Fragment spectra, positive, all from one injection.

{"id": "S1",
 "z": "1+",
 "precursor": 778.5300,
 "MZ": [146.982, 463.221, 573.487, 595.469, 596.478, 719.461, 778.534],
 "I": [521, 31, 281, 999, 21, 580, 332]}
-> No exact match. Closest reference: PC 34:1 ([M+Na]+ 782.5670), shifted by -4.0313 (-H4). Formula C42H78NO8P, [M+Na]+. Likely change: four fewer hydrogens (two more double bonds or rings). tR 17.6 min.
Peak assignments: 778.534 C42H78NNaO8P+ precursor; 146.982 C2H5NaO4P+

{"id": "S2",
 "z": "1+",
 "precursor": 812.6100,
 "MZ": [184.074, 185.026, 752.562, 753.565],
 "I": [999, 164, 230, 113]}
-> PC 38:3, C46H86NO8P, [M+H]+; phosphatidylcholine by its class-specific fragments. tR 20.0 min.
Peak assignments: 184.074 C5H15NO4P+

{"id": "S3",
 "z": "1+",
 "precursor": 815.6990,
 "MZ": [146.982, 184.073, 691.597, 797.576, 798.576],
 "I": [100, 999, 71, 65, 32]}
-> [M+H]+ of SM 42:1;O2, C47H95N2O6P. tR 24.0 min.
Peak assignments: 691.597 C40H84O6P+; 184.073 C5H15NO4P+

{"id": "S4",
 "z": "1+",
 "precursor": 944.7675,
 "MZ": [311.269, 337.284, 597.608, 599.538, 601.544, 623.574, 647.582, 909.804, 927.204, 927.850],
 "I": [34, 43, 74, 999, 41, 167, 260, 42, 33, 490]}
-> Composition C61H102NO6+; not identified further. tR 26.5 min.
Peak assignments: 647.582 C41H77NO4+•; 623.574 C43H75O2+; 599.538 C40H71O3+

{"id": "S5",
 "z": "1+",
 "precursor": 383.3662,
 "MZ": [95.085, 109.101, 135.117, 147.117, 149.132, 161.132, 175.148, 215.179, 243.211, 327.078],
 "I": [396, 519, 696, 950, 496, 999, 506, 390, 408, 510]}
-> Composition C28H47+; not identified further. Class: Steroids and steroid derivatives. tR 29.0 min.
Peak assignments: 243.211 C18H27+; 215.179 C16H23+; 175.148 C13H19+; 161.132 C12H17+; 149.132 C11H17+; 147.117 C11H15+; 135.117 C10H15+; 109.101 C8H13+; 95.085 C7H11+
Structure candidates, most likely first: Campesterol, CC(C)C(C)CCC(C)C1CCC2C3CC=C4CC(O)CCC4(C)C3CCC12C as [M+H-H2O]+, p=0.26; 6alpha-hydroxycampestanol, CC(C)C(C)CCC(C)C1CCC2C3CC(O)C4CC(O)CCC4(C)C3CCC12C as [M+H-2H2O]+, p=0.04; none of these, p=0.70

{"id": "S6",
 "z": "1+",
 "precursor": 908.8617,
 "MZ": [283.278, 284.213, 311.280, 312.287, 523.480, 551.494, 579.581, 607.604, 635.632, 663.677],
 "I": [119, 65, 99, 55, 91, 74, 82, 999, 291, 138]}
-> C57H114NO6+; most likely C57H110O6 as [M+NH4]+. No structure assigned. Class: Glycerolipids. tR 30.5 min.
Peak assignments: 635.632 C42H83O3+; 607.604 C40H79O3+

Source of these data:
Instrument: LTQ Velos ETD
Run details: method: LC-MS/MS lipidomics positive mode; run type: pooled QC
Dataset: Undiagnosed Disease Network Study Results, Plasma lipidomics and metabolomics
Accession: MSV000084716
